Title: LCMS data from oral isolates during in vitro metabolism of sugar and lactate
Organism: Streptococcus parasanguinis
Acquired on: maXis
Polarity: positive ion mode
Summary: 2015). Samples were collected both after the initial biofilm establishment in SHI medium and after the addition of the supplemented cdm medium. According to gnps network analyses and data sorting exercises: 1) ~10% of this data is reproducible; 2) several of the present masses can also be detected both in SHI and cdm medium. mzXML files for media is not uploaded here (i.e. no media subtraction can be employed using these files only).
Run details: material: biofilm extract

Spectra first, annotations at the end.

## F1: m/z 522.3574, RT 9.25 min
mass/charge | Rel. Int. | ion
109.096 | 0.07 | 
125.003 | 0.08 | 
173.088 | 0.05 | 
184.073 | 1.00 | C5H15NO4P+
186.077 | 0.06 | 
227.082 | 0.06 | C11H16O3P+
242.297 | 0.08 | 
245.093 | 0.05 | 
247.203 | 0.07 | C17H27O+
256.964 | 0.04 | 
265.257 | 0.06 | 
297.866 | 0.04 | 
299.986 | 0.09 | 
309.992 | 0.06 | 
318.884 | 0.05 | 
343.232 | 0.06 | 
344.963 | 0.06 | 
348.009 | 0.04 | 
382.384 | 0.07 | 
405.461 | 0.05 | 
410.941 | 0.06 | 
422.196 | 0.05 | 
432.854 | 0.04 | 
448.908 | 0.04 | 
449.081 | 0.07 | 
459.012 | 0.04 | 
463.149 | 0.05 | 
464.336 | 0.05 | 
465.113 | 0.05 | 
479.311 | 0.16 | C24H48O7P+ loss of C2H5N
480.474 | 0.07 | 
489.472 | 0.06 | 
499.104 | 0.04 | 
503.315 | 0.05 | 
508.328 | 0.04 | 
522.352 | 0.32 | C26H53NO7P+ precursor
## F2: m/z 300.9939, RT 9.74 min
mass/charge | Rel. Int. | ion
109.003 | 0.02 | 
122.006 | 0.02 | C6H4NS+
122.103 | 0.03 | 
135.016 | 0.03 | 
138.970 | 0.03 | 
145.097 | 0.02 | 
165.978 | 0.53 | C7H4NS2+
166.985 | 0.09 | 
167.975 | 0.04 | 
168.981 | 0.02 | 
183.987 | 0.03 | 
187.116 | 0.03 | 
197.946 | 0.04 | 
198.037 | 0.02 | 
205.078 | 0.02 | 
211.147 | 0.02 | 
213.095 | 0.03 | 
224.044 | 0.04 | 
225.049 | 0.04 | C13H9N2S+ loss of CS2
237.053 | 0.02 | 
238.053 | 0.03 | 
242.012 | 0.03 | 
255.221 | 0.02 | 
257.021 | 0.03 | C13H9N2S2+ loss of CS
259.141 | 0.03 | 
259.283 | 0.02 | 
265.257 | 0.03 | 
267.010 | 0.04 | 
267.208 | 0.03 | 
268.010 | 0.05 | 
268.994 | 0.02 | 
269.024 | 0.05 | 
270.012 | 0.03 | 
283.263 | 0.02 | 
299.159 | 0.02 | 
300.993 | 1.00 | C14H9N2S3+ precursor
## F3: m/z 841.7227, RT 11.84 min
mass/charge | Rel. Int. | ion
98.982 | 0.10 | 
124.999 | 0.07 | 
125.099 | 0.08 | 
137.135 | 0.07 | 
184.074 | 1.00 | 
185.070 | 0.08 | 
187.156 | 0.10 | 
226.952 | 0.08 | 
270.976 | 0.07 | 
287.965 | 0.07 | 
307.153 | 0.06 | 
345.181 | 0.06 | 
347.159 | 0.07 | 
359.032 | 0.10 | 
376.304 | 0.07 | 
378.335 | 0.07 | C24H44NO2+
429.185 | 0.08 | 
436.314 | 0.10 | 
456.917 | 0.06 | 
473.156 | 0.06 | 
493.345 | 0.09 | 
501.129 | 0.06 | 
514.137 | 0.07 | 
550.899 | 0.06 | 
639.510 | 0.07 | C38H72O5P+
664.465 | 0.06 | 
664.747 | 0.08 | 
700.671 | 0.06 | C43H91NO3P+
708.823 | 0.06 | 
825.413 | 0.06 | 
826.523 | 0.08 | 
836.635 | 0.06 | 
838.635 | 0.14 | 
839.627 | 0.19 | 
839.672 | 0.09 | 
841.722 | 0.16 | C49H98N2O6P+ precursor
## F4: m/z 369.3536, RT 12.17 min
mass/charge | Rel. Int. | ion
95.083 | 0.11 | C7H11+
105.071 | 0.15 | C8H9+
106.073 | 0.06 | 
107.083 | 0.18 | 
109.102 | 0.11 | C8H13+
119.084 | 0.07 | C9H11+
120.090 | 0.07 | 
121.105 | 0.14 | 
123.117 | 0.05 | C9H15+
133.102 | 0.17 | C10H13+
135.116 | 0.21 | C10H15+
136.123 | 0.05 | 
147.117 | 0.40 | C11H15+
148.123 | 0.06 | 
149.131 | 0.12 | C11H17+
159.117 | 0.09 | C12H15+
161.134 | 0.26 | C12H17+
165.164 | 0.06 | C12H21+
173.132 | 0.09 | C13H17+
175.148 | 0.14 | C13H19+
179.177 | 0.09 | C13H23+
187.147 | 0.08 | C14H19+
193.189 | 0.06 | 
201.162 | 0.07 | C15H21+
203.180 | 0.09 | C15H23+
204.086 | 0.19 | 
215.179 | 0.14 | C16H23+
219.209 | 0.07 | C16H27+
229.194 | 0.07 | C17H25+
243.211 | 0.19 | C18H27+
247.245 | 0.05 | 
257.232 | 0.06 | 
259.238 | 0.12 | 
287.272 | 0.07 | C21H35+ loss of C6H10
288.270 | 0.08 | 
369.351 | 1.00 | C27H45+ precursor
## F5: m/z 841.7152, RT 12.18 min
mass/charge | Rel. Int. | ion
172.113 | 0.07 | C12H14N+
174.114 | 0.06 | C8H16NO3+
184.073 | 1.00 | 
185.080 | 0.14 | 
186.077 | 0.07 | 
200.944 | 0.06 | 
218.124 | 0.06 | 
218.974 | 0.05 | 
260.215 | 0.08 | 
261.169 | 0.05 | 
269.001 | 0.05 | 
286.030 | 0.05 | 
298.973 | 0.05 | 
329.039 | 0.06 | 
335.247 | 0.07 | 
336.255 | 0.05 | 
369.354 | 0.05 | C27H45+
369.381 | 0.07 | C23H49N2O+
383.162 | 0.08 | 
384.211 | 0.05 | 
431.848 | 0.07 | 
477.060 | 0.06 | 
478.300 | 0.05 | 
531.322 | 0.06 | 
611.234 | 0.06 | 
615.483 | 0.06 | C34H68N2O5P+
638.872 | 0.09 | 
640.356 | 0.07 | 
652.617 | 0.06 | 
756.518 | 0.08 | 
837.702 | 0.06 | 
838.570 | 0.09 | 
839.582 | 0.07 | 
839.664 | 0.11 | 
839.714 | 0.07 | 
841.710 | 0.12 | C49H98N2O6P+ precursor
## F6: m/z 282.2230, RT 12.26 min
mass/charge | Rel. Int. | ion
93.056 | 0.03 | 
106.068 | 0.03 | 
121.133 | 0.01 | 
133.091 | 0.01 | 
134.097 | 0.50 | C9H12N+
135.100 | 0.03 | 
135.856 | 0.01 | 
160.989 | 0.02 | 
169.088 | 0.02 | 
170.096 | 0.03 | C12H12N+
182.105 | 0.02 | 
183.119 | 0.03 | 
196.112 | 0.02 | C14H14N+ loss of C6H14
201.076 | 0.03 | 
202.077 | 0.01 | 
206.205 | 0.02 | 
210.126 | 0.12 | C15H16N+ loss of C5H12
211.134 | 0.06 | 
212.134 | 0.02 | 
224.146 | 0.03 | 
225.152 | 0.02 | 
245.224 | 0.02 | 
282.222 | 1.00 | C20H28N+ precursor
## F7: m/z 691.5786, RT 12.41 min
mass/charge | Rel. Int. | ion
107.966 | 0.10 | 
125.001 | 0.14 | C2H6O4P+
135.003 | 0.13 | 
150.121 | 0.11 | 
184.073 | 1.00 | C5H15NO4P+
184.109 | 0.12 | C6H19NO3P+
186.073 | 0.12 | 
200.955 | 0.09 | 
206.151 | 0.12 | 
238.919 | 0.09 | 
240.084 | 0.11 | 
271.114 | 0.10 | 
304.921 | 0.11 | 
307.104 | 0.09 | 
336.938 | 0.10 | 
341.207 | 0.12 | 
351.302 | 0.09 | 
355.151 | 0.09 | 
365.298 | 0.13 | 
366.305 | 0.13 | 
405.833 | 0.09 | 
406.295 | 0.09 | 
443.242 | 0.09 | 
449.317 | 0.16 | C22H46N2O5P+
479.306 | 0.09 | 
568.057 | 0.10 | 
580.807 | 0.11 | 
606.882 | 0.11 | 
687.996 | 0.10 | 
688.957 | 0.11 | 
689.213 | 0.10 | 
689.443 | 0.09 | 
689.540 | 0.26 | 
689.576 | 0.24 | 
689.658 | 0.12 | 
691.570 | 0.31 | C38H80N2O6P+ precursor

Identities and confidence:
F1 (522.3574): Composition C26H53NO7P+; not identified further. Class: Glycerophospholipids.
F2 (300.9939): Likely formula C14H8N2S3 ([M+H]+, ion C14H9N2S3+).
Candidates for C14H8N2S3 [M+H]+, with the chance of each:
2-(1,3-benzothiazol-2-ylsulfanyl)-1,3-benzothiazole, c1ccc2sc(Sc3nc4ccccc4s3)nc2c1: 0.05
2-(1,2-benzothiazol-3-ylsulfanyl)-1,3-benzothiazole, c1ccc2sc(Sc3nsc4ccccc34)nc2c1: 0.05
something else: 0.90
F3 (841.7227): [M+H]+ of SM 44:2;O2, C49H97N2O6P (rule-based lipid annotation).
F4 (369.3536): Composition C27H45+; not identified further. Class: Steroids and steroid derivatives.
F5 (841.7152): [M+H]+ of SM 44:2;O2, C49H97N2O6P (rule-based lipid annotation). Sum composition; the individual chains are not resolved.
F6 (282.2230): Composition C20H28N+; not identified further.
Candidates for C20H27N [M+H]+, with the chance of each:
N-phenyl-4-(2,4,4-trimethylpentan-2-yl)aniline, CC(C)(C)CC(C)(C)c1ccc(Nc2ccccc2)cc1: 0.26
something else: 0.74
F7 (691.5786): Level 3: SM 33:0;O2 | C38H79N2O6P | [M+H]+. Only the total of carbons and double bonds is known.
